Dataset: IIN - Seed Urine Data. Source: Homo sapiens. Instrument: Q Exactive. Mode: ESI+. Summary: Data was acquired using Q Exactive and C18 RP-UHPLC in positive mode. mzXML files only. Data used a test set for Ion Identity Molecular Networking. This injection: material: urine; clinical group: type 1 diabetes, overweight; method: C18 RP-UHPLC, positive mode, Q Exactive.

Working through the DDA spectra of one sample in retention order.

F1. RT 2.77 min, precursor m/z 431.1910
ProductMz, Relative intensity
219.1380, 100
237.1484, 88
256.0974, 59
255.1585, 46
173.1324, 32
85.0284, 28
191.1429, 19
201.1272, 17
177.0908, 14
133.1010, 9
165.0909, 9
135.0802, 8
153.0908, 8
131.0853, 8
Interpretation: Ion C20H31O10+, likely [M+H]+ of C20H30O10; structure open.

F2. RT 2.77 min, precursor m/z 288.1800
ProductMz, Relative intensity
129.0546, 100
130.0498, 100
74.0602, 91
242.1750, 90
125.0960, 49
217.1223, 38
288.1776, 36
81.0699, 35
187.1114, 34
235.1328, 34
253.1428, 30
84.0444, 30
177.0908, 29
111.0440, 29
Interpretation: The ion is C14H26NO5+.

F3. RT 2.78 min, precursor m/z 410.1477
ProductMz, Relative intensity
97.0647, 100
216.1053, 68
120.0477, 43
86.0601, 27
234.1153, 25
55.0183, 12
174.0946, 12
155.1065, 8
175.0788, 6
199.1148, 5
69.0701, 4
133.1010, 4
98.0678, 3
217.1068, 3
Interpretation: The ion is C16H28NO9S+. Class: Fatty Acyls.

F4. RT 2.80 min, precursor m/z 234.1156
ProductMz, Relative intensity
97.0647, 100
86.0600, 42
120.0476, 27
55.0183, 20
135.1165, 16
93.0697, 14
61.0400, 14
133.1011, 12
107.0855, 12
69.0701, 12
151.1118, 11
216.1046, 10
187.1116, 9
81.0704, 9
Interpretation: The ion is C10H20NO3S+. Class: Fatty Acyls.

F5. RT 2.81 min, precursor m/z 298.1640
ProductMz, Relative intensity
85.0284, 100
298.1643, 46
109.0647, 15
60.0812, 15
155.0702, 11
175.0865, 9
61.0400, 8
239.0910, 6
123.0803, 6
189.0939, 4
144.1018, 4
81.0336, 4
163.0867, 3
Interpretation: The ion is C15H24NO5+. This ion alone may not settle the call.

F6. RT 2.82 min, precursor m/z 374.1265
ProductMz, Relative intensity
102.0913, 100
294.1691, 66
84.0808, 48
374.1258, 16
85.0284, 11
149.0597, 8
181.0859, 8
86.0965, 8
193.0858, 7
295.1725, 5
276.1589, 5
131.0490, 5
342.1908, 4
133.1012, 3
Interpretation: Ion C16H24NO7S+, likely [M+H]+ of C16H23NO7S; structure open.
Chance of each structure for C16H23NO7S [M+H]+: O=C(CCCCc1ccc(O)c(OS(=O)(=O)O)c1)N1CCC(O)CC1, p=0.46 | O=C(CCCCc1ccc(O)c(OS(=O)(=O)O)c1)N1CCCC(O)C1 (in silico), p=0.03 | other, p=0.51

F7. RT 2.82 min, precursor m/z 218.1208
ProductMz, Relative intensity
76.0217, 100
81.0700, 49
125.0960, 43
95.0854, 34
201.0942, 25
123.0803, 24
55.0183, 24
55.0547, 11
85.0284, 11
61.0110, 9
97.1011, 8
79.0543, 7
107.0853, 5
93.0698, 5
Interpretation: Ion formula probably C10H20NO2S+.

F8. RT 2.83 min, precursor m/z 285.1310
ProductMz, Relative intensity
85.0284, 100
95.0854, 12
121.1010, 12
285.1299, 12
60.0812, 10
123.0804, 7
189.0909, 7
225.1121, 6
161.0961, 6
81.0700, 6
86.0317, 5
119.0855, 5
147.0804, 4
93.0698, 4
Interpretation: The ion is C12H22NaO6+. This ion alone may not settle the call.

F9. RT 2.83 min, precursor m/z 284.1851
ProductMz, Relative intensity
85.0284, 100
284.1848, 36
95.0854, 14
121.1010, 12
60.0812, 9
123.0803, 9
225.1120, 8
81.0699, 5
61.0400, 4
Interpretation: Level 3: CAR 8:2 | C15H25NO4 | [M+H]+.

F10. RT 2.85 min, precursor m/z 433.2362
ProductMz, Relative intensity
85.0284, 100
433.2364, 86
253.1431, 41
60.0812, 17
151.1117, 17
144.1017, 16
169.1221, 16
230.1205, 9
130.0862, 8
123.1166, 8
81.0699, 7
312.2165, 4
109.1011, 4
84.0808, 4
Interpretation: Ion C20H37N2O6S+, likely [M+H]+ of C20H36N2O6S; structure open.
Chance of each structure for C20H36N2O6S [M+H]+: CCCCCC=CC(CC(=O)OC(CC(=O)[O-])C[N+](C)(C)C)SCC(N)C(=O)O (in silico), p=0.14 | CCCCCC=CC(CC(=O)OC(CCC(=O)[O-])[N+](C)(C)C)SCC(N)C(=O)O (in silico), p=0.03 | other, p=0.83

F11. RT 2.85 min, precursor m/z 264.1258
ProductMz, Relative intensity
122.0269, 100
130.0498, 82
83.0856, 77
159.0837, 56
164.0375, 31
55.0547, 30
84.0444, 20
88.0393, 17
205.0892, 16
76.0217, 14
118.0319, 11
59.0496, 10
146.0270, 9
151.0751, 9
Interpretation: Ion C11H22NO4S+, likely [M+H]+ of C11H21NO4S; structure open. Class: Carboxylic acids and derivatives.

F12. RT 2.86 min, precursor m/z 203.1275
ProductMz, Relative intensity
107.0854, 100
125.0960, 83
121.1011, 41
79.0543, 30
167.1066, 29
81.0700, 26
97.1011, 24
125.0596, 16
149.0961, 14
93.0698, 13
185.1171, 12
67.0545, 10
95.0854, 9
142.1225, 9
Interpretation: Ion C10H19O4+, likely [M+H]+ of C10H18O4; structure open.
